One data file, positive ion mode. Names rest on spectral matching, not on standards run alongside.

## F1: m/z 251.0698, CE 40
76.0223 133 C2H6NS+
84.0450 999 C4H6NO+
93.0552 119
122.0273 757 C3H8NO2S+
130.0500 526 C5H8NO3+
136.0620 336
188.0384 166 C7H10NO3S+ (loss of CH5NO2)
217.1299 125
234.0432 134 C8H12NO5S+ (loss of NH3)
251.0693 426 C8H15N2O5S+ precursor
Call: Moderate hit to gamma-Glutamylcysteine, NC(CCC(=O)NC(CS)C(=O)O)C(=O)O; C8H14N2O5S as [M+H]+. The formula is firmer than the structure. Class: Organic acids and derivatives / Carboxylic acids and derivatives. Observed at 1.6 min.

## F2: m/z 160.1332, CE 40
55.0550 8
58.0659 80 C3H8N+
59.0500 19 C3H7O+
59.0737 77
60.0815 202 C3H10N+
84.9603 8
118.0652 5
160.1331 999 C8H18NO2+ precursor
Call: The ion is C8H18NO2+. Observed at 1.6 min.

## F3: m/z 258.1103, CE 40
85.0290 148 C4H5O2+
86.0970 159 C5H12N+
104.1073 999 C5H14NO+
125.0001 254 C2H6O4P+
177.0233 143
184.0737 144 C5H15NO4P+ (loss of C3H6O2)
191.0391 118
200.0444 98
232.9971 103
258.1105 427 C8H21NO6P+ precursor
Call: The ion is C8H21NO6P+. Class: Glycerophospholipids. Observed at 1.7 min.

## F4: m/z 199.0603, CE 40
74.0971 80
95.0496 192 C6H7O+
123.0443 155 C7H7O2+ (loss of C2H4O3)
125.0235 86 C6H5O3+ (loss of C3H6O2)
140.0466 999 C7H8O3+•
155.0703 263 C8H11O3+ (loss of CO2)
159.0131 66
167.0339 34 C8H7O4+ (loss of CH4O)
181.0496 64 C9H9O4+ (loss of H2O)
199.0605 52 C9H11O5+ precursor
Call: [M+H]+, C9H10O5, COc1cc(C(=O)O)cc(OC)c1O, Syringic acid [level 2]. Class: Benzenoids > Benzene and substituted derivatives. Observed at 1.7 min.

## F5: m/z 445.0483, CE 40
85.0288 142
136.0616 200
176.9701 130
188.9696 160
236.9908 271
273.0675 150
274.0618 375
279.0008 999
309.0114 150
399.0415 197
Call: No confident match or formula. Observed at 1.7 min.

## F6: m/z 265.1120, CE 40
81.0454 84 C4H5N2+
85.0292 32
97.0289 27
122.0715 999 C6H8N3+
123.0750 26
127.0391 25
144.0479 290 C6H10NOS+
246.0530 25
248.1127 29
265.1129 61 C12H17N4OS+ precursor
Call: The ion is C12H17N4OS+. Class: Diazines. Observed at 1.7 min.

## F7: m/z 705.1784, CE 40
210.1968 54 C12H24N3+
213.9775 999
290.7982 62
300.9532 250
403.8802 62
705.1826 160 C23H39N4O17P2+ precursor
Call: Formula C23H38N4O17P2 ([M+H]+), rings plus double bonds: 8. No structure assigned. Observed at 1.7 min.

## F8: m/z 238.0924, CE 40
90.0552 205 C3H8NO2+
120.9594 205
142.0499 215 C6H8NO3+ (loss of C2H8O4)
160.0604 370 C6H10NO4+ (loss of C2H6O3)
196.0817 216 C6H14NO6+ (loss of C2H2O)
202.0708 284 C8H12NO5+ (loss of 2 H2O)
209.9616 150
210.9541 234
220.0816 999 C8H14NO6+ (loss of H2O)
238.0934 254 C8H16NO7+ precursor
Call: Likely formula C8H15NO7 ([M+H]+, ion C8H16NO7+). Observed at 1.8 min.
Possible structures for C8H15NO7 [M+H]+ (probability): N-acetyl-glucosaminic acid, CC(=O)NC(C(=O)O)C(O)C(O)C(O)CO (0.27) | acetyl (2R,3R,4S)-2-amino-3,4,5,6-tetrahydroxyhexanoate, CC(=O)OC(=O)C(N)C(O)C(O)C(O)CO (0.09) | CC(=O)OOC(C(N)C=O)C(O)C(O)CO (0.06) | CC(=O)ONC(CO)C(=O)C(O)C(O)CO (0.04) | none of these (0.54)

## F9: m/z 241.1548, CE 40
58.0659 85 C3H8N+
70.0657 11 C4H8N+
84.0813 43 C5H10N+
98.0971 8 C6H12N+
128.1071 27 C7H14NO+
144.1018 8 C7H14NO2+ (loss of C5H7NO)
168.1024 6 C9H14NO2+ (loss of C3H7NO)
183.9121 15
196.0970 43 C10H14NO3+ (loss of C2H7N)
241.1544 999 C12H21N2O3+ precursor
Call: The ion is C12H21N2O3+. Class: Carboxylic acids and derivatives. Observed at 1.8 min.
Possible structures (probability): N,N-dimethyl-prolyl-proline, C[N+]1(C)CCCC1C(=O)N1CCCC1C(=O)O as [M]+ (0.30) | CN(C)CCC=CC(=O)N1CCCC1C(=O)O as [M+H]+ (in silico) (0.03) | none of these (0.67)

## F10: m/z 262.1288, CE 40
72.0815 55 C4H10N+
84.0814 40 C5H10N+
86.0607 26
87.0446 35
118.0865 999 C5H12NO2+
146.0924 298
198.1127 35
216.1234 101 C10H18NO4+ (loss of CH2O2)
244.1181 75 C11H18NO5+ (loss of H2O)
262.1294 189 C11H20NO6+ precursor
Call: The ion is C11H20NO6+. Class: Carboxylic acids and derivatives. Observed at 1.8 min.

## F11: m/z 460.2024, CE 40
55.0551 54 C4H7+
72.0814 780
85.0288 21
118.0865 999
136.0618 30
145.0497 28
178.2186 21
300.9746 118
401.9916 35
Call: Formula only (level 4): ion C17H34NO13+; adduct uncertain. Observed at 1.8 min.

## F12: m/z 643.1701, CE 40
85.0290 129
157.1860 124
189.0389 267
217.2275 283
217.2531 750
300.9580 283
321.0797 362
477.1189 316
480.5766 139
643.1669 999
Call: Unassigned. Observed at 1.8 min.

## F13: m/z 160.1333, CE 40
58.0659 76 C3H8N+
59.0499 20 C3H7O+
59.0737 72
60.0815 198 C3H10N+
84.9601 18
96.0812 8 C6H10N+ (loss of C2H8O2)
101.0602 10 C5H9O2+ (loss of C3H9N)
114.0552 10
118.0653 10
160.1330 999 C8H18NO2+ precursor
Call: The ion is C8H18NO2+. Observed at 1.8 min.

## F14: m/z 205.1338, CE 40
58.0658 244 C3H8N+
72.0815 9
82.0658 8
108.0812 9
128.0707 9
141.1025 9
177.9566 15
187.1076 12
191.9727 13
205.1335 999 C12H17N2O+ precursor
Call: Likely formula C12H16N2O ([M+H]+, ion C12H17N2O+). Observed at 1.8 min.
Possible structures for C12H16N2O [M+H]+ (probability): N-Methylcytisine, CN1CC2CC(C1)c1cccc(=O)n1C2 (0.48) | none of these (0.52)

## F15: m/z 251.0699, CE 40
76.0221 196 C2H6NS+
84.0449 999 C4H6NO+
122.0271 901 C3H8NO2S+
130.0499 469 C5H8NO3+
136.0618 300
188.0383 200 C7H10NO3S+ (loss of CH5NO2)
208.8844 177
217.1306 145
234.0434 145 C8H12NO5S+ (loss of NH3)
251.0684 527 C8H15N2O5S+ precursor
Call: [M+H]+ of C8H14N2O5S. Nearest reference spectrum gamma-Glutamylcysteine, NC(CCC(=O)NC(CS)C(=O)O)C(=O)O; the fit is partial, so an isomer is as likely. (Organic acids and derivatives > Carboxylic acids and derivatives). Observed at 1.8 min.

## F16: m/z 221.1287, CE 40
55.9350 9
58.0658 270 C3H8N+
72.9376 10
74.0608 11 C3H8NO+
90.9478 9
104.1073 100
148.0755 20 C9H10NO+ (loss of C3H7NO)
160.0754 17 C10H10NO+ (loss of C2H7NO)
176.0709 9
221.1284 999 C12H17N2O2+ precursor
Call: Likely formula C12H16N2O2 ([M+H]+, ion C12H17N2O2+). Observed at 1.8 min.
Possible structures for C12H16N2O2 [M+H]+ (probability): O=c1cccc2n1CC1CC2CN(CO)C1 (0.46) | C[N+]1([O-])CC2CC(C1)c1cccc(=O)n1C2 (0.03) | none of these (0.51)

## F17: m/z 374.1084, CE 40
85.0288 60 C4H5O2+
106.0289 176 C6H4NO+
124.0396 782 C6H6NO2+
141.0179 140 C6H5O4+
180.0654 167 C9H10NO3+
198.0763 999 C9H12NO4+
216.9891 114
217.0153 142
300.9774 54
374.1052 195 C15H20NO10+ precursor
Call: Likely formula C15H19NO10 ([M+H]+, ion C15H20NO10+). Class: Organooxygen compounds. Observed at 1.8 min.
Possible structures for C15H19NO10 [M+H]+ (probability): O=C(OCC(O)COC1OC(C(=O)O)C(O)C(O)C1O)c1cccnc1 (in silico) (0.15) | O=C(OCC(CO)OC1OC(C(=O)O)C(O)C(O)C1O)c1cccnc1 (in silico) (0.06) | none of these (0.79)

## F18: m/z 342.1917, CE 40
85.0289 181 C4H5O2+
122.0717 203
127.0392 132 C6H7O3+
145.0496 152 C6H9O4+
162.1282 240 C11H16N+
180.1384 606 C11H18NO+
181.0495 197 C9H9O4+
283.2632 126
300.9498 182
342.1915 999 C17H28NO6+ precursor
Call: The ion is C17H28NO6+. Observed at 1.8 min.

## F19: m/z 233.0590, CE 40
58.9958 165 C2H3S+
72.0814 238 C4H10N+
76.0222 999 C2H6NS+
83.0609 153 C4H7N2+
84.0450 337 C4H6NO+
86.0972 145 C5H12N+
130.0501 258 C5H8NO3+
170.0272 165 C7H8NO2S+ (loss of CH5NO2)
187.0540 290 C7H11N2O2S+ (loss of CH2O2)
233.0597 779 C8H13N2O4S+ precursor
Call: The ion is C8H13N2O4S+. Class: Carboxylic acids and derivatives. Observed at 1.9 min.

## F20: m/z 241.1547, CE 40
58.0659 82 C3H8N+
70.0658 10 C4H8N+
84.0813 46 C5H10N+
128.1072 29 C7H14NO+
144.1019 9 C7H14NO2+ (loss of C5H7NO)
168.1020 7 C9H14NO2+ (loss of C3H7NO)
183.9126 19
196.0970 45 C10H14NO3+ (loss of C2H7N)
227.9385 7
241.1544 999 C12H21N2O3+ precursor
Call: The ion is C12H21N2O3+. Class: Carboxylic acids and derivatives. Observed at 2.0 min.
Possible structures (probability): N,N-dimethyl-prolyl-proline, C[N+]1(C)CCCC1C(=O)N1CCCC1C(=O)O as [M]+ (0.30) | CN(C)CCC=CC(=O)N1CCCC1C(=O)O as [M+H]+ (in silico) (0.03) | none of these (0.67)

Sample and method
Organism or sample type: Triticum aestivum
Instrument: Thermo Q Exactive HF-X Orbitrap
Sample: extract: 80% methanol; material: grain; method: positive polarity, C18; strain: Zhoumai 22; cultivar: ZM22; sample source: wheat grains
Data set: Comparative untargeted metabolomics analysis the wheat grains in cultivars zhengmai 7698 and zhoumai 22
